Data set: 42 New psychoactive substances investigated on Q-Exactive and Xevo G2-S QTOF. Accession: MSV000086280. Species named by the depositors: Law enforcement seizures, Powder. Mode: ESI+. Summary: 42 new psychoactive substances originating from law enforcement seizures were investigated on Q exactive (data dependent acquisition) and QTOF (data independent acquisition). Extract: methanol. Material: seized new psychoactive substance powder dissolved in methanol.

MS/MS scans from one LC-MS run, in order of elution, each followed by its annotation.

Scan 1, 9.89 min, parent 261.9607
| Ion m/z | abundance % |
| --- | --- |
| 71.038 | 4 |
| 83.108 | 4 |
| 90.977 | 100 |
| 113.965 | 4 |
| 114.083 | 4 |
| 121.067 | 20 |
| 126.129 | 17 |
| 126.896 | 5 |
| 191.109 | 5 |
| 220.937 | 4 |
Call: No annotation.

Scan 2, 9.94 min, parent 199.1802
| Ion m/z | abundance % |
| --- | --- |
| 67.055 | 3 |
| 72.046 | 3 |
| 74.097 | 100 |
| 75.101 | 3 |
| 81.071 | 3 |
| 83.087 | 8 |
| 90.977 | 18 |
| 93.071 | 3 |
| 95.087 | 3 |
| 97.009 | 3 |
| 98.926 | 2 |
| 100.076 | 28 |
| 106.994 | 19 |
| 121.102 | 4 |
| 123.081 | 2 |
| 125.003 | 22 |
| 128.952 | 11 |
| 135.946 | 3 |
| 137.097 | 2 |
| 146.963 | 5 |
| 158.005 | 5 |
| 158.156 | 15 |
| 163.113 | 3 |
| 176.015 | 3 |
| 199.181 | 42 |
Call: C11H23N2O+; most likely C11H22N2O as [M+H]+. No structure assigned. Likely class: Organic carbonic acids and derivatives.
Chance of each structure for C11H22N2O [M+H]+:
- 3-cyclohexyl-1,1-diethylurea, CCN(CC)C(=O)NC1CCCCC1: 0.36
- something else: 0.64
Peaks:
- 74.097: C4H12N+
- 83.087: C6H11+
- 100.076: C5H10NO+
- 121.102: C9H13+
- 158.156: C9H20NO+
- 199.181: C11H23N2O+ precursor

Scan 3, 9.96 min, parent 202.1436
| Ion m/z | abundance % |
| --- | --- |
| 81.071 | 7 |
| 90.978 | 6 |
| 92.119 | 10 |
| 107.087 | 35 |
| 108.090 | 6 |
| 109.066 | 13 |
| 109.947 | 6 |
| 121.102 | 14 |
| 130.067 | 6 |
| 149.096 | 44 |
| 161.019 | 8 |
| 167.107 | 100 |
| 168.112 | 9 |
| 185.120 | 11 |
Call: C10H20NO3+; most likely C10H16O3 as [M+NH4]+. No structure assigned. Likely class: Lactones.
Chance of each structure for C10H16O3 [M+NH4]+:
- CC(=O)CCCCC1CCC(=O)O1 (in silico): 0.17
- CC(=O)CCC1CC(=O)OC1(C)C: 0.03
- 6,6-dimethyl-5-(2-oxopropyl)oxan-2-one, CC(=O)CC1CCC(=O)OC1(C)C: 0.03
- something else: 0.77
Peaks:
- 81.071: C6H9+
- 107.087: C8H11+
- 109.066: C7H9O+
- 121.102: C9H13+
- 149.096: C10H13O+
- 167.107: C10H15O2+
- 185.120: C10H17O3+

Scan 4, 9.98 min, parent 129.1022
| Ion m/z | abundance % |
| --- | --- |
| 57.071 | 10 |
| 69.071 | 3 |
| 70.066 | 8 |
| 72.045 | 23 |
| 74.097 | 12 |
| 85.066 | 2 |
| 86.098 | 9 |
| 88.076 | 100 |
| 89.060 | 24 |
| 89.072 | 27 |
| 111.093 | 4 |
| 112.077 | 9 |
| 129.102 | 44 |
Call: The ion is C6H13N2O+.
Peaks:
- 57.071: C4H9+
- 70.066: C4H8N+
- 72.045: C3H6NO+
- 74.097: C4H12N+
- 86.098: C5H12N+
- 88.076: C4H10NO+
- 89.072: C3H9N2O+
- 112.077: C6H10NO+
- 129.102: C6H13N2O+ precursor

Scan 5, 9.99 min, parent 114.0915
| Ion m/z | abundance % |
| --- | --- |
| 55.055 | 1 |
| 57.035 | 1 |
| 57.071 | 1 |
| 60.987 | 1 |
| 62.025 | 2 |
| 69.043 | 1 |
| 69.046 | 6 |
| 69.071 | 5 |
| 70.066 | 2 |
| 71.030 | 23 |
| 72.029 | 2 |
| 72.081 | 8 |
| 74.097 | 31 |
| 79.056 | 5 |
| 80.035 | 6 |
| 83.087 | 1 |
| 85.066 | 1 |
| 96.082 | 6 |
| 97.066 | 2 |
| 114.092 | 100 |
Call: C6H12NO+; most likely C6H11NO as [M+H]+. No structure assigned.
Chance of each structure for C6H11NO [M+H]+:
- Caprolactam, OC1=NCCCCC1: 0.39
- azepan-4-one, O=C1CCCNCC1: 0.03
- 2-Acetylpyrrolidine, CC(=O)C1CCCN1: 0.03
- something else: 0.55
Peaks:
- 55.055: C4H7+
- 69.071: C5H9+
- 70.066: C4H8N+
- 72.081: C4H10N+
- 79.056: C6H7+
- 96.082: C6H10N+
- 97.066: C6H9O+
- 114.092: C6H12NO+ precursor

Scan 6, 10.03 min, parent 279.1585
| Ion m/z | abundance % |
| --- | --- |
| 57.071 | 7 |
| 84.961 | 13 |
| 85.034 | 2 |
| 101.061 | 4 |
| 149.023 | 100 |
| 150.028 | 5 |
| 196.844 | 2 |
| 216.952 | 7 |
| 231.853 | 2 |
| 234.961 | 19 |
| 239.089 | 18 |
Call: C16H23O4+; most likely C16H22O4 as [M+H]+. No structure assigned. Likely class: Benzene and substituted derivatives.
Chance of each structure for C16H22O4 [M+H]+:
- Dibutyl phthalate, CCCCOC(=O)c1ccccc1C(=O)OCCCC: 0.30
- Diisobutyl phthalate, CC(C)COC(=O)c1ccccc1C(=O)OCC(C)C: 0.15
- MEHP, CCCCC(CC)COC(=O)c1ccccc1C(=O)O: 0.03
- something else: 0.52
Peaks:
- 57.071: C4H9+
- 149.023: C8H5O3+

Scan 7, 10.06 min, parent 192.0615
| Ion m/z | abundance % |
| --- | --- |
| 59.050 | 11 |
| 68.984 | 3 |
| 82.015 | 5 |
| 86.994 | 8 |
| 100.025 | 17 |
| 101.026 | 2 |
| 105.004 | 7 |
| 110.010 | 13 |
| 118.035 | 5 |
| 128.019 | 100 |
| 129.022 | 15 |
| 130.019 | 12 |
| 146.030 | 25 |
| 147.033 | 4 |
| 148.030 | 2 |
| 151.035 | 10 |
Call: Unassigned.

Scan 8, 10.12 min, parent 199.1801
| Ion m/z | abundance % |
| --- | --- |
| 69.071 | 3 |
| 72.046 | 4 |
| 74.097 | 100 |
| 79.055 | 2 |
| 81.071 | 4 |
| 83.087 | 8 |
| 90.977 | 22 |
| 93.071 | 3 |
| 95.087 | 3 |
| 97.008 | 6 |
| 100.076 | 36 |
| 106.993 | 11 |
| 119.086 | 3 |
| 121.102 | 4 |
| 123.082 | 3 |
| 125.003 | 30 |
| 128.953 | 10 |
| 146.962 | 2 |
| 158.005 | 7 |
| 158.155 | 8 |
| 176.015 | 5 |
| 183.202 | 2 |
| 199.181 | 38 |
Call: C11H23N2O+; most likely C11H22N2O as [M+H]+. No structure assigned. Likely class: Organic carbonic acids and derivatives.
Chance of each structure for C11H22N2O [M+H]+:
- 3-cyclohexyl-1,1-diethylurea, CCN(CC)C(=O)NC1CCCCC1: 0.36
- something else: 0.64
Peaks:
- 72.046: C3H6NO+
- 74.097: C4H12N+
- 83.087: C6H11+
- 100.076: C5H10NO+
- 121.102: C9H13+
- 158.155: C9H20NO+
- 199.181: C11H23N2O+ precursor

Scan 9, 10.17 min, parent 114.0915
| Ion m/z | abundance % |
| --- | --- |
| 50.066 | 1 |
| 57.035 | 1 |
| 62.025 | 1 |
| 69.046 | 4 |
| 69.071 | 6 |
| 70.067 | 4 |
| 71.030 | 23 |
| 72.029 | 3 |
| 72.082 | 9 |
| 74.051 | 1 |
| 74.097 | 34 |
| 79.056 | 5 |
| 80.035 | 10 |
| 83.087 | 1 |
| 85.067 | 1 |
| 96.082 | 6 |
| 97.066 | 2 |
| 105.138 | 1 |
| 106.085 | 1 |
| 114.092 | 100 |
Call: C6H12NO+; most likely C6H11NO as [M+H]+. No structure assigned.
Chance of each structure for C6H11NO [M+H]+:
- Caprolactam, OC1=NCCCCC1: 0.39
- azepan-4-one, O=C1CCCNCC1: 0.03
- 2-Acetylpyrrolidine, CC(=O)C1CCCN1: 0.03
- something else: 0.55
Peaks:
- 69.071: C5H9+
- 70.067: C4H8N+
- 72.082: C4H10N+
- 79.056: C6H7+
- 96.082: C6H10N+
- 97.066: C6H9O+
- 114.092: C6H12NO+ precursor

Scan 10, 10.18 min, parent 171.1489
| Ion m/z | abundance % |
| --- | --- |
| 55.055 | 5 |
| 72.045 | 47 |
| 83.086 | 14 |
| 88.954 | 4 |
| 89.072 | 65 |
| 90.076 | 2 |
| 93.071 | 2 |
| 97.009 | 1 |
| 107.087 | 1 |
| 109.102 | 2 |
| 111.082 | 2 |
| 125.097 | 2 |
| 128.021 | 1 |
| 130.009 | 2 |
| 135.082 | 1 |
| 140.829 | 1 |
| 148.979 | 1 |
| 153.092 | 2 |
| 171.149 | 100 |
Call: C9H19N2O+; most likely C9H18N2O as [M+H]+. No structure assigned.
Chance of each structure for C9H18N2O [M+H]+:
- 3-Cyclohexyl-1,1-dimethylurea, CN(C)C(=O)NC1CCCCC1: 0.49
- something else: 0.51
Peaks:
- 55.055: C4H7+
- 72.045: C3H6NO+
- 83.086: C6H11+
- 89.072: C3H9N2O+
- 171.149: C9H19N2O+ precursor

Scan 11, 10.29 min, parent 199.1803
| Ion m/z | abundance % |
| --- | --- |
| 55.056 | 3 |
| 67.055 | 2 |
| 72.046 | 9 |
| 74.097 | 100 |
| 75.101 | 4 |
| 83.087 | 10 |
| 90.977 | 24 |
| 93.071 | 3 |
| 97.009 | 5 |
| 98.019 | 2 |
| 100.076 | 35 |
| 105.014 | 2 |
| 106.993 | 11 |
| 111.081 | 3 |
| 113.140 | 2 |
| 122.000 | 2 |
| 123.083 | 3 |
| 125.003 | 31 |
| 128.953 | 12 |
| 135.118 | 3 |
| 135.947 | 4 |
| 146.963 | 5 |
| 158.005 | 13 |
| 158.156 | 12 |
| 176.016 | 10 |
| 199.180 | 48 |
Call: C11H23N2O+; most likely C11H22N2O as [M+H]+. No structure assigned. Likely class: Organic carbonic acids and derivatives.
Chance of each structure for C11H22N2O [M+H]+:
- 3-cyclohexyl-1,1-diethylurea, CCN(CC)C(=O)NC1CCCCC1: 0.36
- something else: 0.64
Peaks:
- 72.046: C3H6NO+
- 74.097: C4H12N+
- 83.087: C6H11+
- 100.076: C5H10NO+
- 158.156: C9H20NO+
- 199.180: C11H23N2O+ precursor

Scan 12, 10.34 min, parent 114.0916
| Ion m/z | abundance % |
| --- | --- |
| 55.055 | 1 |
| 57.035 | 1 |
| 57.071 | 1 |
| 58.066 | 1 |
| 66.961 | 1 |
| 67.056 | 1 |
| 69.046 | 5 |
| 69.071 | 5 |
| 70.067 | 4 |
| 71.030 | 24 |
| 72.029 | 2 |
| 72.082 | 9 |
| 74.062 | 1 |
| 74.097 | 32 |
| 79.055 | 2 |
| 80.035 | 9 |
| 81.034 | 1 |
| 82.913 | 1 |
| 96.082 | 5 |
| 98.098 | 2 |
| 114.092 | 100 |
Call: C6H12NO+; most likely C6H11NO as [M+H]+. No structure assigned.
Chance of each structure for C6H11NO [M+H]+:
- Caprolactam, OC1=NCCCCC1: 0.39
- azepan-4-one, O=C1CCCNCC1: 0.03
- 2-Acetylpyrrolidine, CC(=O)C1CCCN1: 0.03
- something else: 0.55
Peaks:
- 57.035: C3H5O+
- 57.071: C4H9+
- 69.071: C5H9+
- 70.067: C4H8N+
- 72.082: C4H10N+
- 79.055: C6H7+
- 96.082: C6H10N+
- 114.092: C6H12NO+ precursor

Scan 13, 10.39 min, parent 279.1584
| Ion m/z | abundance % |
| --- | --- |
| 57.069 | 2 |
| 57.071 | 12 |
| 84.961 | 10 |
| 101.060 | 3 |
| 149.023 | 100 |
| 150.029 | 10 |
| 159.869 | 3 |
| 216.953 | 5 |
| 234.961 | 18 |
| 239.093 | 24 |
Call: C16H23O4+; most likely C16H22O4 as [M+H]+. No structure assigned. Likely class: Benzene and substituted derivatives.
Chance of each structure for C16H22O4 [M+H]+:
- Dibutyl phthalate, CCCCOC(=O)c1ccccc1C(=O)OCCCC: 0.26
- Diisobutyl phthalate, CC(C)COC(=O)c1ccccc1C(=O)OCC(C)C: 0.08
- something else: 0.66
Peaks:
- 57.071: C4H9+
- 149.023: C8H5O3+

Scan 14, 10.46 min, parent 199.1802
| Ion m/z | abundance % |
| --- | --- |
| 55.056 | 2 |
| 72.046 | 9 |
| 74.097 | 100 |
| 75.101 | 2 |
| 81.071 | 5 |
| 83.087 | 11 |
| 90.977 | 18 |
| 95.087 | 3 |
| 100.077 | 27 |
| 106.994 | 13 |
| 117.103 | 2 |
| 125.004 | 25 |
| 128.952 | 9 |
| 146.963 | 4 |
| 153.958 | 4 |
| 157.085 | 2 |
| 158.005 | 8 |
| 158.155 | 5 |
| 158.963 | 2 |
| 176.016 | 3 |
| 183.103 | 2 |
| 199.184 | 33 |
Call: C11H23N2O+; most likely C11H22N2O as [M+H]+. No structure assigned. Likely class: Organic carbonic acids and derivatives.
Chance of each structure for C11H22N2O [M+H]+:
- 3-cyclohexyl-1,1-diethylurea, CCN(CC)C(=O)NC1CCCCC1: 0.36
- something else: 0.64
Peaks:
- 72.046: C3H6NO+
- 74.097: C4H12N+
- 81.071: C6H9+
- 83.087: C6H11+
- 100.077: C5H10NO+
- 158.155: C9H20NO+
- 199.184: C11H23N2O+ precursor

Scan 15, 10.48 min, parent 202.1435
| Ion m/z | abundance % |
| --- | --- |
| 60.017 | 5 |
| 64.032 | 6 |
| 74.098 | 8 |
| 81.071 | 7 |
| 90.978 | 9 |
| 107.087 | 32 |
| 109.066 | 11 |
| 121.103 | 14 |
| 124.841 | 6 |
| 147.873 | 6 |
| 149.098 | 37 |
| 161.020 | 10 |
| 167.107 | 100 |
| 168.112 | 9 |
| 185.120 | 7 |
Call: C10H20NO3+; most likely C10H16O3 as [M+NH4]+. No structure assigned. Likely class: Lactones.
Chance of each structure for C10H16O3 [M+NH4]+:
- CC(=O)CCCCC1CCC(=O)O1 (in silico): 0.17
- CC(=O)CCC1CC(=O)OC1(C)C: 0.03
- 6,6-dimethyl-5-(2-oxopropyl)oxan-2-one, CC(=O)CC1CCC(=O)OC1(C)C: 0.03
- something else: 0.77
Peaks:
- 81.071: C6H9+
- 107.087: C8H11+
- 109.066: C7H9O+
- 121.103: C9H13+
- 149.098: C10H13O+
- 167.107: C10H15O2+
- 185.120: C10H17O3+

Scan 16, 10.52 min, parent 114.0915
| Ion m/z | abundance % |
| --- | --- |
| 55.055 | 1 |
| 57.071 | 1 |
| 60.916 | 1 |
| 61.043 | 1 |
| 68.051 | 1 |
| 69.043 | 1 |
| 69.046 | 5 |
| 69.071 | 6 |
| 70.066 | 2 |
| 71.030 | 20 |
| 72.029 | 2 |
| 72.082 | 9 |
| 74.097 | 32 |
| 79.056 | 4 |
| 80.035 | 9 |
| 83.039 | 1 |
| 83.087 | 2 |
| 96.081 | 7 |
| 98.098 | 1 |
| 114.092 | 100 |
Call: C6H12NO+; most likely C6H11NO as [M+H]+. No structure assigned.
Chance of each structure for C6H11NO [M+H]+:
- Caprolactam, OC1=NCCCCC1: 0.39
- azepan-4-one, O=C1CCCNCC1: 0.03
- 2-Acetylpyrrolidine, CC(=O)C1CCCN1: 0.03
- something else: 0.55
Peaks:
- 69.071: C5H9+
- 70.066: C4H8N+
- 72.082: C4H10N+
- 79.056: C6H7+
- 96.081: C6H10N+
- 114.092: C6H12NO+ precursor

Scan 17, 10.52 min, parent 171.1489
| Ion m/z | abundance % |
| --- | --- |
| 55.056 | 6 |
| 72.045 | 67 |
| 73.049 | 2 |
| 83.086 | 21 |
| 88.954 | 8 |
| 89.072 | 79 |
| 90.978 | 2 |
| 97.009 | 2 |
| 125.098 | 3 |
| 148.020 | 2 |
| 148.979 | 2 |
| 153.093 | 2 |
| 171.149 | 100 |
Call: C9H19N2O+; most likely C9H18N2O as [M+H]+. No structure assigned.
Chance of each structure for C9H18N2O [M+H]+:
- 3-Cyclohexyl-1,1-dimethylurea, CN(C)C(=O)NC1CCCCC1: 0.50
- something else: 0.50
Peaks:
- 55.056: C4H7+
- 72.045: C3H6NO+
- 83.086: C6H11+
- 89.072: C3H9N2O+
- 171.149: C9H19N2O+ precursor

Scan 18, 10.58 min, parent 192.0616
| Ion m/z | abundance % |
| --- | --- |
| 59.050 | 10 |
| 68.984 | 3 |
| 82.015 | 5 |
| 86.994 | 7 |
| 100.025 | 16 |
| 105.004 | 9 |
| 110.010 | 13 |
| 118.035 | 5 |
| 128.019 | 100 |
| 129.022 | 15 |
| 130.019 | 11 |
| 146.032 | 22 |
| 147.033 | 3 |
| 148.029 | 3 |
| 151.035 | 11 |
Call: Unassigned.
